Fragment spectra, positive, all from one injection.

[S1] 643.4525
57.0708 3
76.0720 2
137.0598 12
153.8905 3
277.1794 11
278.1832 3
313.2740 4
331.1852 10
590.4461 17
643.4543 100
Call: No annotation. RT 416 s.

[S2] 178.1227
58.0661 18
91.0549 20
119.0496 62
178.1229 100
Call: Ion formula C11H16NO+; adduct and structure open. Class: Benzene and substituted derivatives. RT 418 s.
Possible structures for C11H16NO [M]+ (probability): (3-formylphenyl)methyl-trimethylazanium, C[N+](C)(C)Cc1cccc(C=O)c1, p=0.34; (2-formylphenyl)methyl-trimethylazanium, C[N+](C)(C)Cc1ccccc1C=O, p=0.27; trimethyl(phenacyl)azanium, C[N+](C)(C)CC(=O)c1ccccc1, p=0.16; (4-formylphenyl)methyl-trimethylazanium, C[N+](C)(C)Cc1ccc(C=O)cc1, p=0.04; something else, p=0.19
Assigned peaks: 58.0661 C3H8N+; 91.0549 C7H7+ (loss of C4H9NO); 119.0496 C8H7O+ (loss of C3H9N); 178.1229 precursor

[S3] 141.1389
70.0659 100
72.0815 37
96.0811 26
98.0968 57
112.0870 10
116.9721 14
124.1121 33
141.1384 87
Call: Ion C8H17N2+, likely [M+H]+ of C8H16N2; structure open. RT 418 s.
Assigned peaks: 70.0659 C4H8N+ (loss of C4H9N); 72.0815 C4H10N+ (loss of C4H7N); 96.0811 C6H10N+ (loss of C2H7N); 98.0968 C6H12N+ (loss of C2H5N); 124.1121 C8H14N+ (loss of NH3); 141.1384 precursor

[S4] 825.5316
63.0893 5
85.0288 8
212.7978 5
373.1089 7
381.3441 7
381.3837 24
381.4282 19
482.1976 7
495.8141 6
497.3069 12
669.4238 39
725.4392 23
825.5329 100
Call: No annotation. RT 418 s.

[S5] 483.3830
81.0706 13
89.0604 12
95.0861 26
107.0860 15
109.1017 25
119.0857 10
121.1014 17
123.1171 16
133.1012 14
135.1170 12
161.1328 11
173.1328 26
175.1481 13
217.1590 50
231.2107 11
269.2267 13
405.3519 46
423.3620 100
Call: Ion C32H51O3+, likely [M+H]+ of C32H50O3; structure open. Class: Prenol lipids. RT 419 s.
Assigned peaks: 81.0706 C6H9+; 95.0861 C7H11+; 107.0860 C8H11+; 109.1017 C8H13+; 119.0857 C9H11+; 121.1014 C9H13+; 123.1171 C9H15+; 133.1012 C10H13+; 135.1170 C10H15+; 161.1328 C12H17+; 173.1328 C13H17+; 175.1481 C13H19+; 217.1590 C15H21O+; 231.2107 C17H27+; 269.2267 C20H29+; 405.3519 C30H45+ (loss of C2H6O3); 423.3620 C30H47O+ (loss of C2H4O2)

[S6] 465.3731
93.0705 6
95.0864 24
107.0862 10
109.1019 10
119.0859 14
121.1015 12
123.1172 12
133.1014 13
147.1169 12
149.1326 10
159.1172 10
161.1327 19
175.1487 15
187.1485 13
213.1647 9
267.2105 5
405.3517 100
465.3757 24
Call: Ion formula C32H49O2+; adduct and structure open. RT 419 s.
Assigned peaks: 93.0705 C7H9+; 95.0864 C7H11+; 107.0862 C8H11+; 109.1019 C8H13+; 119.0859 C9H11+; 121.1015 C9H13+; 123.1172 C9H15+; 133.1014 C10H13+; 147.1169 C11H15+; 149.1326 C11H17+; 159.1172 C12H15+; 161.1327 C12H17+; 175.1487 C13H19+; 187.1485 C14H19+; 213.1647 C16H21+; 267.2105 C20H27+; 405.3517 C30H45+ (loss of C2H4O2); 465.3757 precursor

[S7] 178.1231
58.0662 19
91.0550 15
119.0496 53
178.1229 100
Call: Ion formula C11H16NO+; adduct and structure open. Class: Benzene and substituted derivatives. RT 420 s.
Possible structures for C11H16NO [M]+ (probability): (3-formylphenyl)methyl-trimethylazanium, C[N+](C)(C)Cc1cccc(C=O)c1, p=0.34; (2-formylphenyl)methyl-trimethylazanium, C[N+](C)(C)Cc1ccccc1C=O, p=0.27; trimethyl(phenacyl)azanium, C[N+](C)(C)CC(=O)c1ccccc1, p=0.16; (4-formylphenyl)methyl-trimethylazanium, C[N+](C)(C)Cc1ccc(C=O)cc1, p=0.04; something else, p=0.19
Assigned peaks: 58.0662 C3H8N+; 91.0550 C7H7+ (loss of C4H9NO); 119.0496 C8H7O+ (loss of C3H9N); 178.1229 precursor

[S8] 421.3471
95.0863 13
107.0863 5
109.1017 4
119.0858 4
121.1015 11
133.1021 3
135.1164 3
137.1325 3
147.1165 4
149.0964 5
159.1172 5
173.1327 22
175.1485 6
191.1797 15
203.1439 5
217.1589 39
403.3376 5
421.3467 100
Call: Ion formula C30H45O+; adduct and structure open. Class: Prenol lipids. RT 421 s.
Assigned peaks: 95.0863 C7H11+; 107.0863 C8H11+; 109.1017 C8H13+; 119.0858 C9H11+; 121.1015 C9H13+; 133.1021 C10H13+; 135.1164 C10H15+; 137.1325 C10H17+; 147.1165 C11H15+; 149.0964 C10H13O+; 159.1172 C12H15+; 173.1327 C13H17+; 175.1485 C13H19+; 191.1797 C14H23+; 203.1439 C14H19O+; 217.1589 C15H21O+; 403.3376 C30H43+ (loss of H2O); 421.3467 precursor

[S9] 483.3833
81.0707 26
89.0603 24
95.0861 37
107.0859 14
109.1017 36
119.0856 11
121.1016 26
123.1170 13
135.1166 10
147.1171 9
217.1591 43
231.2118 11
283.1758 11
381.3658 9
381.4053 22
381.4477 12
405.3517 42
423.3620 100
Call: Ion formula C32H51O3+; adduct and structure open. Class: Prenol lipids. RT 421 s.
Assigned peaks: 81.0707 C6H9+; 95.0861 C7H11+; 107.0859 C8H11+; 109.1017 C8H13+; 119.0856 C9H11+; 121.1016 C9H13+; 123.1170 C9H15+; 135.1166 C10H15+; 147.1171 C11H15+; 217.1591 C15H21O+; 231.2118 C17H27+; 405.3517 C30H45+ (loss of C2H6O3); 423.3620 C30H47O+ (loss of C2H4O2)

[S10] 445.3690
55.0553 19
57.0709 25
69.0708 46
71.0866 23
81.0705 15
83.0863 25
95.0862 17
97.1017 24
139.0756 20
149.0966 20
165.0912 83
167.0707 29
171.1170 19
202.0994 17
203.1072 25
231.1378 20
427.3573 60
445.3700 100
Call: Ion formula C29H49O3+; adduct and structure open. Class: Prenol lipids. RT 423 s.
Assigned peaks: 55.0553 C4H7+; 57.0709 C4H9+; 69.0708 C5H9+; 71.0866 C5H11+; 81.0705 C6H9+; 83.0863 C6H11+; 95.0862 C7H11+; 97.1017 C7H13+; 139.0756 C8H11O2+; 149.0966 C10H13O+; 165.0912 C10H13O2+; 167.0707 C9H11O3+; 171.1170 C13H15+; 202.0994 C13H14O2+•; 203.1072 C13H15O2+; 231.1378 C15H19O2+; 427.3573 C29H47O2+ (loss of H2O); 445.3700 precursor

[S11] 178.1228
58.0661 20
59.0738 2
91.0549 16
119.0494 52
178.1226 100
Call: Ion formula C11H16NO+; adduct and structure open. Class: Benzene and substituted derivatives. RT 423 s.
Possible structures for C11H16NO [M]+ (probability): (3-formylphenyl)methyl-trimethylazanium, C[N+](C)(C)Cc1cccc(C=O)c1, p=0.34; (2-formylphenyl)methyl-trimethylazanium, C[N+](C)(C)Cc1ccccc1C=O, p=0.27; trimethyl(phenacyl)azanium, C[N+](C)(C)CC(=O)c1ccccc1, p=0.16; (4-formylphenyl)methyl-trimethylazanium, C[N+](C)(C)Cc1ccc(C=O)cc1, p=0.04; something else, p=0.19
Assigned peaks: 58.0661 C3H8N+; 91.0549 C7H7+ (loss of C4H9NO); 119.0494 C8H7O+ (loss of C3H9N); 178.1226 precursor

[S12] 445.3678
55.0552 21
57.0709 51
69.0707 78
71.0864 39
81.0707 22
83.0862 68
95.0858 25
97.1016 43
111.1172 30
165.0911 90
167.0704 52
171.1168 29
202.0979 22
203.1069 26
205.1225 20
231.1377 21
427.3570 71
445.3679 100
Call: Ion formula C29H49O3+; adduct and structure open. Class: Prenol lipids. RT 425 s.
Assigned peaks: 55.0552 C4H7+; 57.0709 C4H9+; 69.0707 C5H9+; 71.0864 C5H11+; 81.0707 C6H9+; 83.0862 C6H11+; 95.0858 C7H11+; 97.1016 C7H13+; 111.1172 C8H15+; 165.0911 C10H13O2+; 167.0704 C9H11O3+; 171.1168 C13H15+; 203.1069 C13H15O2+; 205.1225 C13H17O2+; 231.1377 C15H19O2+; 427.3570 C29H47O2+ (loss of H2O); 445.3679 precursor

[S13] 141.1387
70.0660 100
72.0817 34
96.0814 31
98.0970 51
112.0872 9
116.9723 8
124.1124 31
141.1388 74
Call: Ion C8H17N2+, likely [M+H]+ of C8H16N2; structure open. RT 426 s.
Assigned peaks: 70.0660 C4H8N+ (loss of C4H9N); 72.0817 C4H10N+ (loss of C4H7N); 96.0814 C6H10N+ (loss of C2H7N); 98.0970 C6H12N+ (loss of C2H5N); 124.1124 C8H14N+ (loss of NH3); 141.1388 precursor

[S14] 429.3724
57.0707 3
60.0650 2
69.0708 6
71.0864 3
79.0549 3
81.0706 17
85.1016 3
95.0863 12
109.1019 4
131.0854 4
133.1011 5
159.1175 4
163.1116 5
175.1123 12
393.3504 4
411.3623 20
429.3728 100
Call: Ion formula C29H49O2+; adduct and structure open. RT 427 s.
Assigned peaks: 57.0707 C4H9+; 69.0708 C5H9+; 71.0864 C5H11+; 79.0549 C6H7+; 81.0706 C6H9+; 85.1016 C6H13+; 95.0863 C7H11+; 109.1019 C8H13+; 131.0854 C10H11+; 133.1011 C10H13+; 159.1175 C12H15+; 163.1116 C11H15O+; 175.1123 C12H15O+; 393.3504 C29H45+ (loss of 2 H2O); 411.3623 C29H47O+ (loss of H2O); 429.3728 precursor

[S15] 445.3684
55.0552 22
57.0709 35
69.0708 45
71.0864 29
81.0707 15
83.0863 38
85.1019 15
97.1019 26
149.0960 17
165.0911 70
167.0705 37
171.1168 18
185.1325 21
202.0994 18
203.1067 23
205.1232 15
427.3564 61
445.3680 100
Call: Ion formula C29H49O3+; adduct and structure open. Class: Prenol lipids. RT 427 s.
Assigned peaks: 55.0552 C4H7+; 57.0709 C4H9+; 69.0708 C5H9+; 71.0864 C5H11+; 81.0707 C6H9+; 83.0863 C6H11+; 85.1019 C6H13+; 97.1019 C7H13+; 149.0960 C10H13O+; 165.0911 C10H13O2+; 167.0705 C9H11O3+; 171.1168 C13H15+; 185.1325 C14H17+; 202.0994 C13H14O2+•; 203.1067 C13H15O2+; 205.1232 C13H17O2+; 427.3564 C29H47O2+ (loss of H2O); 445.3680 precursor

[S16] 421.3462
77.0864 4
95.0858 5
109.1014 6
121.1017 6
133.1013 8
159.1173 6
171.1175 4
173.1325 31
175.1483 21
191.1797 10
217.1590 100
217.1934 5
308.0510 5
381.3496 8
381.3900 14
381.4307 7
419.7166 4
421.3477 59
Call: Ion formula C30H45O+; adduct and structure open. Class: Prenol lipids. RT 429 s.
Assigned peaks: 95.0858 C7H11+; 109.1014 C8H13+; 121.1017 C9H13+; 133.1013 C10H13+; 159.1173 C12H15+; 171.1175 C13H15+; 173.1325 C13H17+; 175.1483 C13H19+; 191.1797 C14H23+; 217.1590 C15H21O+; 421.3477 precursor

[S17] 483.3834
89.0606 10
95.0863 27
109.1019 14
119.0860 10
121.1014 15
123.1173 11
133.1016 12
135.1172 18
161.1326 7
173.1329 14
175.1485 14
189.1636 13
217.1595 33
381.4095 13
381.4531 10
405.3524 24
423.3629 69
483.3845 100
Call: Ion formula C32H51O3+; adduct and structure open. Class: Prenol lipids. RT 429 s.
Assigned peaks: 95.0863 C7H11+; 109.1019 C8H13+; 119.0860 C9H11+; 121.1014 C9H13+; 123.1173 C9H15+; 133.1016 C10H13+; 135.1172 C10H15+; 161.1326 C12H17+; 173.1329 C13H17+; 175.1485 C13H19+; 189.1636 C14H21+; 217.1595 C15H21O+; 405.3524 C30H45+ (loss of C2H6O3); 423.3629 C30H47O+ (loss of C2H4O2); 483.3845 precursor

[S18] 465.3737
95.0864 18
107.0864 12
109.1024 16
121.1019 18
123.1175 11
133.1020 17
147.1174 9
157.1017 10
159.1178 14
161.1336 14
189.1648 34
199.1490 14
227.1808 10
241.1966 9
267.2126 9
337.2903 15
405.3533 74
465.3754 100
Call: Ion formula C32H49O2+; adduct and structure open. RT 429 s.
Assigned peaks: 95.0864 C7H11+; 107.0864 C8H11+; 109.1024 C8H13+; 121.1019 C9H13+; 123.1175 C9H15+; 133.1020 C10H13+; 147.1174 C11H15+; 157.1017 C12H13+; 159.1178 C12H15+; 161.1336 C12H17+; 189.1648 C14H21+; 199.1490 C15H19+; 227.1808 C17H23+; 241.1966 C18H25+; 267.2126 C20H27+; 337.2903 C25H37+; 405.3533 C30H45+ (loss of C2H4O2); 465.3754 precursor

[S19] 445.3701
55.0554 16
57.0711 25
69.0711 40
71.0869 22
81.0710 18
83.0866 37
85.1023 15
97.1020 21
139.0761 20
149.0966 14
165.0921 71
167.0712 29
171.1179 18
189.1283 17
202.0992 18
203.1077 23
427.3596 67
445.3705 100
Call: Ion formula C29H49O3+; adduct and structure open. Class: Prenol lipids. RT 430 s.
Assigned peaks: 81.0710 C6H9+; 83.0866 C6H11+; 85.1023 C6H13+; 97.1020 C7H13+; 139.0761 C8H11O2+; 149.0966 C10H13O+; 165.0921 C10H13O2+; 167.0712 C9H11O3+; 171.1179 C13H15+; 189.1283 C13H17O+; 202.0992 C13H14O2+•; 203.1077 C13H15O2+; 427.3596 C29H47O2+ (loss of H2O); 445.3705 precursor

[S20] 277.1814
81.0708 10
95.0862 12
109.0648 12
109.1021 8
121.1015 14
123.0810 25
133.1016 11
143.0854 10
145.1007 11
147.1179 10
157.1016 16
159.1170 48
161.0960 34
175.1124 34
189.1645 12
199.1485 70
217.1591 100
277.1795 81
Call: Ion formula C17H25O3+; adduct and structure open. RT 430 s.
Assigned peaks: 81.0708 C6H9+; 95.0862 C7H11+; 109.0648 C7H9O+; 109.1021 C8H13+; 121.1015 C9H13+; 123.0810 C8H11O+; 133.1016 C10H13+; 143.0854 C11H11+; 145.1007 C11H13+; 147.1179 C11H15+; 157.1016 C12H13+; 159.1170 C12H15+; 161.0960 C11H13O+; 175.1124 C12H15O+; 189.1645 C14H21+ (loss of C3H4O3); 199.1485 C15H19+ (loss of C2H6O3); 217.1591 C15H21O+ (loss of C2H4O2); 277.1795 precursor

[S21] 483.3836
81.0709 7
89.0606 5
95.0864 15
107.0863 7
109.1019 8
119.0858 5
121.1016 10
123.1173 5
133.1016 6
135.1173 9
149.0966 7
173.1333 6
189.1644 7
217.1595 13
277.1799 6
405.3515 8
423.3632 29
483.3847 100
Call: Ion C32H51O3+, likely [M+H]+ of C32H50O3; structure open. Class: Prenol lipids. RT 431 s.
Assigned peaks: 81.0709 C6H9+; 95.0864 C7H11+; 107.0863 C8H11+; 109.1019 C8H13+; 119.0858 C9H11+; 121.1016 C9H13+; 123.1173 C9H15+; 133.1016 C10H13+; 135.1173 C10H15+; 149.0966 C10H13O+; 173.1333 C13H17+; 189.1644 C14H21+; 217.1595 C15H21O+; 277.1799 C17H25O3+; 405.3515 C30H45+ (loss of C2H6O3); 423.3632 C30H47O+ (loss of C2H4O2); 483.3847 precursor

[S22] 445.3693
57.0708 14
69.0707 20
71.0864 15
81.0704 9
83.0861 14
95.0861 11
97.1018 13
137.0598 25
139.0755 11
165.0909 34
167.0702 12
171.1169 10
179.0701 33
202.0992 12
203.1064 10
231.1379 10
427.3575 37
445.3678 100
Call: Ion formula C29H49O3+; adduct and structure open. RT 432 s.
Assigned peaks: 57.0708 C4H9+; 69.0707 C5H9+; 71.0864 C5H11+; 81.0704 C6H9+; 83.0861 C6H11+; 95.0861 C7H11+; 97.1018 C7H13+; 137.0598 C8H9O2+; 139.0755 C8H11O2+; 165.0909 C10H13O2+; 167.0702 C9H11O3+; 171.1169 C13H15+; 179.0701 C10H11O3+; 202.0992 C13H14O2+•; 203.1064 C13H15O2+; 231.1379 C15H19O2+; 427.3575 C29H47O2+ (loss of H2O); 445.3678 precursor

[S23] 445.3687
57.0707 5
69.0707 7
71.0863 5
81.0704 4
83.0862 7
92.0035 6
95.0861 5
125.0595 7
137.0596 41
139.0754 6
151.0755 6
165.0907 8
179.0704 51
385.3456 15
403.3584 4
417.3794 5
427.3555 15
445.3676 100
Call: Ion formula C29H49O3+; adduct and structure open. Class: Prenol lipids. RT 435 s.
Assigned peaks: 57.0707 C4H9+; 69.0707 C5H9+; 71.0863 C5H11+; 81.0704 C6H9+; 83.0862 C6H11+; 95.0861 C7H11+; 125.0595 C7H9O2+; 137.0596 C8H9O2+; 139.0754 C8H11O2+; 151.0755 C9H11O2+; 165.0907 C10H13O2+; 179.0704 C10H11O3+; 385.3456 C27H45O+ (loss of C2H4O2); 403.3584 C27H47O2+ (loss of C2H2O); 427.3555 C29H47O2+ (loss of H2O); 445.3676 precursor

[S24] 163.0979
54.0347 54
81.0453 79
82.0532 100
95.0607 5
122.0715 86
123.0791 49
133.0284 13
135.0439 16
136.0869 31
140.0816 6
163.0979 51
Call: Ion formula C8H11N4+; adduct and structure open. RT 441 s.
Assigned peaks: 54.0347 C3H4N+; 81.0453 C4H5N2+ (loss of C4H6N2); 95.0607 C5H7N2+ (loss of C3H4N2); 122.0715 C6H8N3+ (loss of C2H3N); 123.0791 C6H9N3+•; 136.0869 C7H10N3+ (loss of HCN); 163.0979 precursor

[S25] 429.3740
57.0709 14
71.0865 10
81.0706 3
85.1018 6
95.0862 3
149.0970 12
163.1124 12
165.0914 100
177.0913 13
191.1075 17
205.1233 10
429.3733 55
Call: Ion formula C29H49O2+; adduct and structure open. Class: Prenol lipids. RT 443 s.
Possible structures (probability): Cc1c(C)c2c(c(C)c1O)C=CC(C)(CCCC(C)CCCC(C)CCCC(C)C)O2 as [M+H]+, p=0.12; Tocopherylquinone, CC1=C(C)C(=O)C(CCC(C)(O)CCCC(C)CCCC(C)CCCC(C)C)=C(C)C1=O as [M+H-H2O]+, p=0.09; Cc1c(C)c2c(c(C)c1O)CCC(C)(CCCC(C)CCCC(C)CCCC(C)(C)O)O2 as [M+H-H2O]+, p=0.04; 13-hydroxy-alpha-tocopherol, Cc1c(C)c2c(c(C)c1O)CCC(C)(CCCC(C)CCCC(C)CCCC(C)CO)O2 as [M+H-H2O]+, p=0.03; something else, p=0.72
Assigned peaks: 57.0709 C4H9+; 71.0865 C5H11+; 85.1018 C6H13+; 149.0970 C10H13O+; 163.1124 C11H15O+; 165.0914 C10H13O2+; 177.0913 C11H13O2+; 191.1075 C12H15O2+; 205.1233 C13H17O2+; 429.3733 precursor

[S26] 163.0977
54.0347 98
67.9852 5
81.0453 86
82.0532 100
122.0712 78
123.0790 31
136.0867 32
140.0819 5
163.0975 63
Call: Ion formula C8H11N4+; adduct and structure open. RT 444 s.
Assigned peaks: 54.0347 C3H4N+; 81.0453 C4H5N2+ (loss of C4H6N2); 122.0712 C6H8N3+ (loss of C2H3N); 123.0790 C6H9N3+•; 136.0867 C7H10N3+ (loss of HCN); 163.0975 precursor

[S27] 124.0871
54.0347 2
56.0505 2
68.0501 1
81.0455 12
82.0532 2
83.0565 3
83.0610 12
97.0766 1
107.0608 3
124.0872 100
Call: Ion formula C6H10N3+; adduct and structure open. RT 446 s.
Assigned peaks: 54.0347 C3H4N+ (loss of C3H6N2); 56.0505 C3H6N+ (loss of C3H4N2); 68.0501 C4H6N+ (loss of C2H4N2); 81.0455 C4H5N2+ (loss of C2H5N); 83.0610 C4H7N2+ (loss of C2H3N); 97.0766 C5H9N2+ (loss of HCN); 107.0608 C6H7N2+ (loss of NH3); 124.0872 precursor

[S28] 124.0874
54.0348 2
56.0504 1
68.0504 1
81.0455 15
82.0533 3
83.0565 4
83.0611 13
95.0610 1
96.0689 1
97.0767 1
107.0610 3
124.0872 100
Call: Ion formula C6H10N3+; adduct and structure open. RT 448 s.
Assigned peaks: 54.0348 C3H4N+ (loss of C3H6N2); 56.0504 C3H6N+ (loss of C3H4N2); 68.0504 C4H6N+ (loss of C2H4N2); 81.0455 C4H5N2+ (loss of C2H5N); 83.0611 C4H7N2+ (loss of C2H3N); 95.0610 C5H7N2+ (loss of CH3N); 97.0767 C5H9N2+ (loss of HCN); 107.0610 C6H7N2+ (loss of NH3); 124.0872 precursor

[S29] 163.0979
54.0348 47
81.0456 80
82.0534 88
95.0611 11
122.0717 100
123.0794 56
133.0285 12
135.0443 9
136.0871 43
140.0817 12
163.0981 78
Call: Ion formula C8H11N4+; adduct and structure open. RT 449 s.
Assigned peaks: 54.0348 C3H4N+; 81.0456 C4H5N2+ (loss of C4H6N2); 95.0611 C5H7N2+ (loss of C3H4N2); 122.0717 C6H8N3+ (loss of C2H3N); 123.0794 C6H9N3+•; 136.0871 C7H10N3+ (loss of HCN); 163.0981 precursor

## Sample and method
Source: Plumeria rubra
MS platform: Q Exactive
Run details: extract: ethyl acetate (100%); material: leaves; method: Q Exactive, reverse phase C18, ESI positive
Data set: sdiv ecometabolomics toydataset
